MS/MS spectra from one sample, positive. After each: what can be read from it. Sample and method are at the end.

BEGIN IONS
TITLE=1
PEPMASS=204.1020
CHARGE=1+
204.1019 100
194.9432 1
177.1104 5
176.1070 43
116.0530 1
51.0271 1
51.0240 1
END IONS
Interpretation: Composition C12H14NO2+; not identified further. RT = 0.8 min.
Annotated peaks: 204.1019 = precursor; 176.1070 = C11H14NO+ loss of CO

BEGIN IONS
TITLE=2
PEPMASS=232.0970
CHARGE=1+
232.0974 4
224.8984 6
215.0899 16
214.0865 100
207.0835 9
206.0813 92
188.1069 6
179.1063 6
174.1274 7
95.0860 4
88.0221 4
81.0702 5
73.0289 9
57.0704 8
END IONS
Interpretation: Composition C13H14NO3+; not identified further. RT = 1.1 min.
Annotated peaks: 232.0974 = precursor; 214.0865 = C13H12NO2+ loss of H2O; 206.0813 = C11H12NO3+ loss of C2H2; 188.1069 = C12H14NO+ loss of CO2; 95.0860 = C7H11+; 81.0702 = C6H9+; 73.0289 = C3H5O2+; 57.0704 = C4H9+

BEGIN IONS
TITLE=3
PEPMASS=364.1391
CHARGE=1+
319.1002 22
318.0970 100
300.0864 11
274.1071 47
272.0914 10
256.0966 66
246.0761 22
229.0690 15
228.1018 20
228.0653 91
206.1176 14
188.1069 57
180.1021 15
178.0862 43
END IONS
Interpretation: Composition C18H22NO7+; not identified further. RT = 2.0 min.
Annotated peaks: 318.0970 = C16H16NO6+ loss of C2H6O; 300.0864 = C16H14NO5+ loss of C2H8O2; 274.1071 = C15H16NO4+ loss of C3H6O3; 272.0914 = C15H14NO4+ loss of C3H8O3; 256.0966 = C15H14NO3+; 246.0761 = C13H12NO4+; 228.1018 = C14H14NO2+; 228.0653 = C13H10NO3+; 206.1176 = C12H16NO2+; 188.1069 = C12H14NO+; 180.1021 = C10H14NO2+; 178.0862 = C10H12NO2+

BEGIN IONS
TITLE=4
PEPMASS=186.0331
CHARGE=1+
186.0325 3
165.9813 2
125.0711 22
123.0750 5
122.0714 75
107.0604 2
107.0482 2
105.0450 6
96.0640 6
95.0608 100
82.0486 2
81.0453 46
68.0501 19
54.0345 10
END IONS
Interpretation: Composition C6H8N3O2S+; not identified further. RT = 2.0 min.
Annotated peaks: 186.0325 = precursor; 122.0714 = C6H8N3+ loss of O2S; 105.0450 = C6H5N2+ loss of H3NO2S; 95.0608 = C5H7N2+ loss of CHNO2S; 81.0453 = C4H5N2+; 68.0501 = C4H6N+; 54.0345 = C3H4N+

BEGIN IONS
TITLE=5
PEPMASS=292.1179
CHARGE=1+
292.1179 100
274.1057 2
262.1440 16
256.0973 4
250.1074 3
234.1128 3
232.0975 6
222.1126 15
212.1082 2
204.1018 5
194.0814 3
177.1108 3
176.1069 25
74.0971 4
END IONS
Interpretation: Composition C15H18NO5+; not identified further. RT = 2.2 min.
Annotated peaks: 292.1179 = precursor; 256.0973 = C15H14NO3+ loss of 2 H2O; 250.1074 = C13H16NO4+ loss of C2H2O; 234.1128 = C13H16NO3+ loss of C2H2O2; 232.0975 = C13H14NO3+ loss of C2H4O2; 222.1126 = C12H16NO3+ loss of C3H2O2; 212.1082 = C14H14NO+ loss of CH4O4; 204.1018 = C12H14NO2+ loss of C3H4O3; 194.0814 = C10H12NO3+ loss of C5H6O2; 176.1069 = C11H14NO+; 74.0971 = C4H12N+

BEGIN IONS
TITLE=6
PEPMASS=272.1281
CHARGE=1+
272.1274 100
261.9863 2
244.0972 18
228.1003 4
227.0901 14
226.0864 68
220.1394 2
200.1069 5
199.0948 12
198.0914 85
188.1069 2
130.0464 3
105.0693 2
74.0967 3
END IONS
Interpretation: Composition C16H18NO3+; not identified further. RT = 2.1 min.
Annotated peaks: 272.1274 = precursor; 244.0972 = C14H14NO3+ loss of C2H4; 226.0864 = C14H12NO2+ loss of C2H6O; 200.1069 = C13H14NO+ loss of C3H4O2; 198.0914 = C13H12NO+ loss of C3H6O2

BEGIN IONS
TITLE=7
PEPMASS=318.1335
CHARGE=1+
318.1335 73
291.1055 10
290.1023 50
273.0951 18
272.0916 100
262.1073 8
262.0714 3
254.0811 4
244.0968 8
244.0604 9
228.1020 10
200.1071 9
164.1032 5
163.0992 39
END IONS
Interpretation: C17H20NO5+; most likely C17H19NO5 as [M+H]+. No structure assigned. RT = 0.9 min.
Annotated peaks: 318.1335 = precursor; 290.1023 = C15H16NO5+ loss of C2H4; 272.0916 = C15H14NO4+ loss of C2H6O; 262.1073 = C14H16NO4+ loss of C3H4O; 244.0968 = C14H14NO3+ loss of C3H6O2; 244.0604 = C13H10NO4+ loss of C4H10O; 228.1020 = C14H14NO2+ loss of C3H6O3; 200.1071 = C13H14NO+; 163.0992 = C10H13NO+•

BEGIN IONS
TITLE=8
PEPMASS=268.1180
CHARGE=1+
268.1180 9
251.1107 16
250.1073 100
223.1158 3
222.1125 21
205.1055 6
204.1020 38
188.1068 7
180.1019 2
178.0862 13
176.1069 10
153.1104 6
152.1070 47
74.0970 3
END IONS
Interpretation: C13H18NO5+; most likely C13H17NO5 as [M+H]+. No structure assigned. RT = 0.8 min.
Annotated peaks: 268.1180 = precursor; 250.1073 = C13H16NO4+ loss of H2O; 222.1125 = C12H16NO3+ loss of CH2O2; 204.1020 = C12H14NO2+ loss of CH2O2 + H2O; 188.1068 = C12H14NO+ loss of CH4O4; 178.0862 = C10H12NO2+ loss of C3H6O3; 176.1069 = C11H14NO+ loss of C2H4O4; 152.1070 = C9H14NO+

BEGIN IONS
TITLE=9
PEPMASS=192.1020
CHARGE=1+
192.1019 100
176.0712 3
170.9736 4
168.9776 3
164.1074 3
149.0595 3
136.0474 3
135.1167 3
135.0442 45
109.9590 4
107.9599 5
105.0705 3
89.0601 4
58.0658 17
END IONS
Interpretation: Composition C11H14NO2+; not identified further. RT = 0.9 min.
Annotated peaks: 192.1019 = precursor; 176.0712 = C10H10NO2+ loss of CH4; 164.1074 = C10H14NO+ loss of CO; 149.0595 = C9H9O2+ loss of C2H5N; 135.0442 = C8H7O2+ loss of C3H7N; 105.0705 = C8H9+ loss of C3H5NO2; 58.0658 = C3H8N+

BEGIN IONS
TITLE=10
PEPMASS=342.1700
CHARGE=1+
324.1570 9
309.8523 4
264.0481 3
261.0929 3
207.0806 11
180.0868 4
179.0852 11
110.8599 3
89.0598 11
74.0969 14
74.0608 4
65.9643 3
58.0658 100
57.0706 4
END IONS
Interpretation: Composition C20H24NO4+; not identified further. RT = 1.8 min.
Annotated peaks: 207.0806 = C15H11O+; 179.0852 = C14H11+; 74.0969 = C4H12N+; 58.0658 = C3H8N+

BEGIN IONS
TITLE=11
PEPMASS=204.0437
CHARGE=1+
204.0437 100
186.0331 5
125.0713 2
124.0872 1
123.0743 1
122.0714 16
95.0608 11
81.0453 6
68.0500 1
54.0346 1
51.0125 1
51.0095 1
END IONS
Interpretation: Composition C6H10N3O3S+; not identified further. RT = 2.0 min.
Annotated peaks: 204.0437 = precursor; 186.0331 = C6H8N3O2S+ loss of H2O; 125.0713 = C6H9N2O+ loss of HNO2S; 124.0872 = C6H10N3+ loss of SO3; 122.0714 = C6H8N3+ loss of H2O3S; 95.0608 = C5H7N2+; 81.0453 = C4H5N2+; 68.0500 = C4H6N+

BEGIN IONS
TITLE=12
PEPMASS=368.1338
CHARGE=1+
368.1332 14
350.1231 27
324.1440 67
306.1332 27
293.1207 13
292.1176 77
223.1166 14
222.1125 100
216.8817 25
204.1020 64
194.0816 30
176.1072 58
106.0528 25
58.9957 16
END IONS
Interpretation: C17H22NO8+; most likely C17H21NO8 as [M+H]+. No structure assigned. RT = 2.4 min.
Annotated peaks: 368.1332 = precursor; 350.1231 = C17H20NO7+ loss of H2O; 324.1440 = C16H22NO6+ loss of CO2; 306.1332 = C16H20NO5+ loss of CH2O3; 292.1176 = C15H18NO5+ loss of C2H4O3; 222.1125 = C12H16NO3+; 204.1020 = C12H14NO2+; 194.0816 = C10H12NO3+; 176.1072 = C11H14NO+

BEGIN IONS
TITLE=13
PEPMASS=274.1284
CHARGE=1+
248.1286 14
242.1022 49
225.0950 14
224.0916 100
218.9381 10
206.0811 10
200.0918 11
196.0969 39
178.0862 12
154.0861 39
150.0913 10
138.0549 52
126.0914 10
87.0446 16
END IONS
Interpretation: C12H20NO6+; most likely C12H19NO6 as [M+H]+. No structure assigned. Likely class: Carboxylic acids and derivatives. RT = 1.7 min.
Annotated peaks: 242.1022 = C11H16NO5+ loss of CH4O; 224.0916 = C11H14NO4+ loss of CH6O2; 206.0811 = C11H12NO3+ loss of CH8O3; 200.0918 = C9H14NO4+ loss of C3H6O2; 196.0969 = C10H14NO3+ loss of C2H6O3; 178.0862 = C10H12NO2+ loss of C2H8O4; 154.0861 = C8H12NO2+; 150.0913 = C9H12NO+; 138.0549 = C7H8NO2+; 126.0914 = C7H12NO+; 87.0446 = C4H7O2+

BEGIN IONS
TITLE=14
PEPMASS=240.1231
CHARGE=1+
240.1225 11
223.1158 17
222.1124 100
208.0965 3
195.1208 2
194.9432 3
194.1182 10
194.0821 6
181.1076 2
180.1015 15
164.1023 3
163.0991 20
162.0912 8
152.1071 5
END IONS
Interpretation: C12H18NO4+; most likely C12H17NO4 as [M+H]+. No structure assigned. RT = 1.2 min.
Annotated peaks: 240.1225 = precursor; 222.1124 = C12H16NO3+ loss of H2O; 194.1182 = C11H16NO2+ loss of CH2O2; 194.0821 = C10H12NO3+ loss of C2H6O; 180.1015 = C10H14NO2+ loss of C2H4O2; 163.0991 = C10H13NO+•; 162.0912 = C10H12NO+ loss of C2H6O3; 152.1071 = C9H14NO+ loss of C3H4O3

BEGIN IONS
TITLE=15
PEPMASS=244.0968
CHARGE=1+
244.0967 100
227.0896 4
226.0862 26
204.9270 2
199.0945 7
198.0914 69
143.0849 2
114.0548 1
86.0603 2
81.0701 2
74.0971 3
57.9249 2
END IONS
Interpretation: C14H14NO3+; most likely C14H13NO3 as [M+H]+. No structure assigned. RT = 1.0 min.
Annotated peaks: 244.0967 = precursor; 226.0862 = C14H12NO2+ loss of H2O; 198.0914 = C13H12NO+ loss of CH2O2

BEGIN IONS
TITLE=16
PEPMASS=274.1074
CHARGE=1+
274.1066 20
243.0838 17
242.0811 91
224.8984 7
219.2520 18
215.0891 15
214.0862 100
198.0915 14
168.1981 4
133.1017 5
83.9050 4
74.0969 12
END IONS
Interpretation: C15H16NO4+; most likely C15H15NO4 as [M+H]+. No structure assigned. RT = 0.8 min.
Annotated peaks: 274.1066 = precursor; 242.0811 = C14H12NO3+ loss of CH4O; 214.0862 = C13H12NO2+ loss of C2H4O2; 198.0915 = C13H12NO+ loss of C2H4O3; 133.1017 = C10H13+

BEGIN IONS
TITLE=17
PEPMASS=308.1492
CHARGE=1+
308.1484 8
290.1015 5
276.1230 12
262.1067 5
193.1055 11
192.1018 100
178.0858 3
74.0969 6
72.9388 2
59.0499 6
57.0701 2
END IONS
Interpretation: C16H22NO5+; most likely C16H21NO5 as [M+H]+. No structure assigned. RT = 1.9 min.
Annotated peaks: 308.1484 = precursor; 276.1230 = C15H18NO4+ loss of CH4O; 192.1018 = C11H14NO2+; 74.0969 = C4H12N+; 59.0499 = C3H7O+

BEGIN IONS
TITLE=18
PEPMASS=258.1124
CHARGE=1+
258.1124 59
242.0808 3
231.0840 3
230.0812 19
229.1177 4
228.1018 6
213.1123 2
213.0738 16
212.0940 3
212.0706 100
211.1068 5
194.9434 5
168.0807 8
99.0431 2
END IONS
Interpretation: C15H16NO3+; most likely C15H15NO3 as [M+H]+. No structure assigned. RT = 2.0 min.
Candidates for C15H15NO3 [M+H]+, with the chance of each: ethyl 6-methyl-4-oxo-2-phenyl-1H-pyridine-3-carboxylate, CCOC(=O)c1c(-c2ccccc2)[nH]c(C)cc1=O: 0.08; CCOC(=O)c1c[nH]c(Cc2ccccc2)cc1=O (in silico): 0.03; not listed: 0.89
Annotated peaks: 258.1124 = precursor; 230.0812 = C13H12NO3+ loss of C2H4; 228.1018 = C14H14NO2+ loss of CH2O; 212.0706 = C13H10NO2+ loss of C2H6O; 168.0807 = C12H10N+ loss of C3H6O3

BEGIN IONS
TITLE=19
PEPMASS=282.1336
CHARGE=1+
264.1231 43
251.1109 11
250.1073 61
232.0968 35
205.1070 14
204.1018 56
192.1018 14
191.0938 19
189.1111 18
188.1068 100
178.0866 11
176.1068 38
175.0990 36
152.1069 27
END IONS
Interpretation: C14H20NO5+; most likely C14H19NO5 as [M+H]+. No structure assigned. RT = 1.3 min.
Annotated peaks: 264.1231 = C14H18NO4+ loss of H2O; 250.1073 = C13H16NO4+ loss of CH4O; 232.0968 = C13H14NO3+ loss of CH6O2; 204.1018 = C12H14NO2+ loss of C2H6O3; 192.1018 = C11H14NO2+ loss of C3H6O3; 191.0938 = C11H13NO2+•; 188.1068 = C12H14NO+ loss of C2H6O4; 178.0866 = C10H12NO2+; 176.1068 = C11H14NO+; 175.0990 = C11H13NO+•; 152.1069 = C9H14NO+

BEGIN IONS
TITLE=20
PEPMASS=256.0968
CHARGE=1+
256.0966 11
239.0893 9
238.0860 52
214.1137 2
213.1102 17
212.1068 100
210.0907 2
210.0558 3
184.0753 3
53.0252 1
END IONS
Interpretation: C15H14NO3+; most likely C15H13NO3 as [M+H]+. No structure assigned. RT = 1.7 min.
Annotated peaks: 256.0966 = precursor; 238.0860 = C15H12NO2+ loss of H2O; 212.1068 = C14H14NO+ loss of CO2

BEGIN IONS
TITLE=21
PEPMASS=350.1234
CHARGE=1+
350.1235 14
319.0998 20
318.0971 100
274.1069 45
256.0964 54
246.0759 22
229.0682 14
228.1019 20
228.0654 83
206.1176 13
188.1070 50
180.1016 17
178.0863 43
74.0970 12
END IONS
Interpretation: C17H20NO7+; most likely C17H19NO7 as [M+H]+. No structure assigned. RT = 1.3 min.
Annotated peaks: 350.1235 = precursor; 318.0971 = C16H16NO6+ loss of CH4O; 274.1069 = C15H16NO4+ loss of C2H4O3; 256.0964 = C15H14NO3+ loss of C2H6O4; 246.0759 = C13H12NO4+; 228.1019 = C14H14NO2+; 228.0654 = C13H10NO3+; 206.1176 = C12H16NO2+; 188.1070 = C12H14NO+; 180.1016 = C10H14NO2+; 178.0863 = C10H12NO2+; 74.0970 = C4H12N+

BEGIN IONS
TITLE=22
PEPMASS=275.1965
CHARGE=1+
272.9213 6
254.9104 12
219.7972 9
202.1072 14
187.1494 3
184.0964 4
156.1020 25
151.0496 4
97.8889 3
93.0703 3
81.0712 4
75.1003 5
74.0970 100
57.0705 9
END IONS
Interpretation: Composition C13H27N2O4+; not identified further. RT = 0.9 min.
Annotated peaks: 202.1072 = C9H16NO4+ loss of C4H11N; 156.1020 = C8H14NO2+; 74.0970 = C4H12N+; 57.0705 = C4H9+

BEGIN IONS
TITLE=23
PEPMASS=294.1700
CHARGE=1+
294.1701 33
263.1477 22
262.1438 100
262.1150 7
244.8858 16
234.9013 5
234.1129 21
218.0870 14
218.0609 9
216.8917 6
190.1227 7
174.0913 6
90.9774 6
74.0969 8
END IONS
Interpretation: Composition C16H24NO4+; not identified further. RT = 2.1 min.
Annotated peaks: 294.1701 = precursor; 262.1438 = C15H20NO3+ loss of CH4O; 234.1129 = C13H16NO3+ loss of C3H8O; 190.1227 = C12H16NO+; 174.0913 = C11H12NO+; 74.0969 = C4H12N+

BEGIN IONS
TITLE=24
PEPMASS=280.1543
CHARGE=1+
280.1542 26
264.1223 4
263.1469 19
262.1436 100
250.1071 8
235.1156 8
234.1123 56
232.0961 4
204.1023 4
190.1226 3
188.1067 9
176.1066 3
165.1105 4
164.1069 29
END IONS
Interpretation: Composition C15H22NO4+; not identified further. RT = 1.4 min.
Annotated peaks: 280.1542 = precursor; 262.1436 = C15H20NO3+ loss of H2O; 250.1071 = C13H16NO4+ loss of C2H6; 234.1123 = C13H16NO3+ loss of C2H6O; 204.1023 = C12H14NO2+ loss of C3H8O2; 188.1067 = C12H14NO+ loss of C3H8O3; 164.1069 = C10H14NO+

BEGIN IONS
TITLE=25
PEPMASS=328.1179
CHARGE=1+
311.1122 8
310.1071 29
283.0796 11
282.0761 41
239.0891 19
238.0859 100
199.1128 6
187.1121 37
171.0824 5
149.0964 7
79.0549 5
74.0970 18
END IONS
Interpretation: C18H18NO5+; most likely C18H17NO5 as [M+H]+. No structure assigned. RT = 2.1 min.
Annotated peaks: 310.1071 = C18H16NO4+ loss of H2O; 282.0761 = C16H12NO4+ loss of C2H6O; 238.0859 = C15H12NO2+ loss of C3H6O3; 199.1128 = C14H15O+; 187.1121 = C13H15O+; 149.0964 = C10H13O+; 79.0549 = C6H7+

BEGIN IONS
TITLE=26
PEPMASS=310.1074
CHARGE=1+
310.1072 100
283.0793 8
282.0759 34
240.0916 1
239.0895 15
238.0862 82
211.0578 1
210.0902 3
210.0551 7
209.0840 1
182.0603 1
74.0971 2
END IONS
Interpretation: Ion formula probably C18H16NO4+. Possibly an in-source product of scan 25. RT = 2.1 min.
Annotated peaks: 310.1072 = precursor; 282.0759 = C16H12NO4+ loss of C2H4; 238.0862 = C15H12NO2+ loss of C3H4O2; 210.0551 = C13H8NO2+

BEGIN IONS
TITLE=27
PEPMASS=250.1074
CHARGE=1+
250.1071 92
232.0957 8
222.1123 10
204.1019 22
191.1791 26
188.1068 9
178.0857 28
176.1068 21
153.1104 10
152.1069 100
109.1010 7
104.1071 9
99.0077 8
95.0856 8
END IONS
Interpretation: Composition C13H16NO4+; not identified further. RT = 1.3 min.
Annotated peaks: 250.1071 = precursor; 222.1123 = C12H16NO3+ loss of CO; 204.1019 = C12H14NO2+ loss of CH2O2; 188.1068 = C12H14NO+ loss of CH2O3; 178.0857 = C10H12NO2+ loss of C3H4O2; 176.1068 = C11H14NO+ loss of C2H2O3; 152.1069 = C9H14NO+ loss of C4H2O3; 109.1010 = C8H13+; 99.0077 = C4H3O3+; 95.0856 = C7H11+

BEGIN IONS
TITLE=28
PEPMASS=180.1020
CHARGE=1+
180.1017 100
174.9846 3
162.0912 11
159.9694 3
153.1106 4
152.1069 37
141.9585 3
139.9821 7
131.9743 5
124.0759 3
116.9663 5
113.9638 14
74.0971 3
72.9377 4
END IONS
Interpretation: Composition C10H14NO2+; not identified further. RT = 1.6 min.
Candidates for C10H13NO2 [M+H]+, with the chance of each: fusaric acid, CCCCc1ccc(C(=O)O)nc1: 0.25; 2,6-dimethyl-5,6-dihydro-4H-1,4-benzoxazin-3-one, CC1C=CC2=C(C1)NC(=O)C(C)O2: 0.07; not listed: 0.68
Annotated peaks: 180.1017 = precursor; 162.0912 = C10H12NO+ loss of H2O; 152.1069 = C9H14NO+ loss of CO; 124.0759 = C7H10NO+ loss of C3H4O

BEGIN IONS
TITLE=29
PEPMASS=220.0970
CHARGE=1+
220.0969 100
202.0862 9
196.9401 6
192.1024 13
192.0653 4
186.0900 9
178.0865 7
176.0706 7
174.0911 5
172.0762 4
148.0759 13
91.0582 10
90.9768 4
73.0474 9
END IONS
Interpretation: Composition C12H14NO3+; not identified further. RT = 1.1 min.
Annotated peaks: 220.0969 = precursor; 202.0862 = C12H12NO2+ loss of H2O; 192.1024 = C11H14NO2+ loss of CO; 192.0653 = C10H10NO3+ loss of C2H4; 178.0865 = C10H12NO2+ loss of C2H2O; 176.0706 = C10H10NO2+ loss of C2H4O; 174.0911 = C11H12NO+ loss of CH2O2; 172.0762 = C11H10NO+ loss of CH4O2; 148.0759 = C9H10NO+ loss of C3H4O2

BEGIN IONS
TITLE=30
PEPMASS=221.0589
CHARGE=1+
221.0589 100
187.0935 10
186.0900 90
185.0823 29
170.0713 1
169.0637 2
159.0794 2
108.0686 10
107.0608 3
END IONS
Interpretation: C10H10ClN4+; most likely C10H9ClN4 as [M+H]+. No structure assigned. RT = 1.0 min.
Candidates for C10H9ClN4 [M+H]+, with the chance of each: 4-N-(6-chloropyridazin-3-yl)benzene-1,4-diamine, Nc1ccc(Nc2ccc(Cl)nn2)cc1: 0.15; 4-N-(5-chloropyrimidin-2-yl)benzene-1,4-diamine, Nc1ccc(Nc2ncc(Cl)cn2)cc1: 0.04; Nc1ccc(Nc2nccc(Cl)n2)cc1 (in silico): 0.03; not listed: 0.78
Annotated peaks: 221.0589 = precursor; 186.0900 = C10H10N4+•; 185.0823 = C10H9N4+ loss of HCl; 108.0686 = C6H8N2+•

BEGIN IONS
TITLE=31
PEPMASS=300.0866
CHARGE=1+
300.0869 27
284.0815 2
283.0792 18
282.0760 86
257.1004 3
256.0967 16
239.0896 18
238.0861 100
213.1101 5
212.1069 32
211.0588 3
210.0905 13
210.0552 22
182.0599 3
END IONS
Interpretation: C16H14NO5+; most likely C16H13NO5 as [M+H]+. No structure assigned. RT = 1.0 min.
Annotated peaks: 300.0869 = precursor; 282.0760 = C16H12NO4+ loss of H2O; 256.0967 = C15H14NO3+ loss of CO2; 238.0861 = C15H12NO2+ loss of CH2O3; 212.1069 = C14H14NO+ loss of C2O4; 210.0552 = C13H8NO2+ loss of C3H6O3

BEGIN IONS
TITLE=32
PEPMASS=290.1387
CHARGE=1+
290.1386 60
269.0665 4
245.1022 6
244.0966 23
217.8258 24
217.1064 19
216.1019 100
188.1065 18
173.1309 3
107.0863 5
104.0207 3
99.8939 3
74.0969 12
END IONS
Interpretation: C16H20NO4+; most likely C16H19NO4 as [M+H]+. No structure assigned. RT = 2.2 min.
Annotated peaks: 290.1386 = precursor; 244.0966 = C14H14NO3+ loss of C2H6O; 216.1019 = C13H14NO2+ loss of C3H6O2; 188.1065 = C12H14NO+; 107.0863 = C8H11+; 74.0969 = C4H12N+

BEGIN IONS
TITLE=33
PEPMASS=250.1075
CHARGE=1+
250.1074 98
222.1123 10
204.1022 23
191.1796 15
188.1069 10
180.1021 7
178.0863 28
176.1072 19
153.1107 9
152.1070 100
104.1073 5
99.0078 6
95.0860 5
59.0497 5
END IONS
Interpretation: Composition C13H16NO4+; not identified further. RT = 0.8 min.
Annotated peaks: 250.1074 = precursor; 222.1123 = C12H16NO3+ loss of CO; 204.1022 = C12H14NO2+ loss of CH2O2; 188.1069 = C12H14NO+ loss of CH2O3; 180.1021 = C10H14NO2+ loss of C3H2O2; 178.0863 = C10H12NO2+ loss of C3H4O2; 176.1072 = C11H14NO+ loss of C2H2O3; 152.1070 = C9H14NO+ loss of C4H2O3; 99.0078 = C4H3O3+; 95.0860 = C7H11+; 59.0497 = C3H7O+

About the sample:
Acquired on: Q Exactive HF
Preparation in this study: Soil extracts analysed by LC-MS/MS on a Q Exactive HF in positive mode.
Run type: pooled QC
Data set: Tuebingen Forest Soil Meta-Metabolome
MassIVE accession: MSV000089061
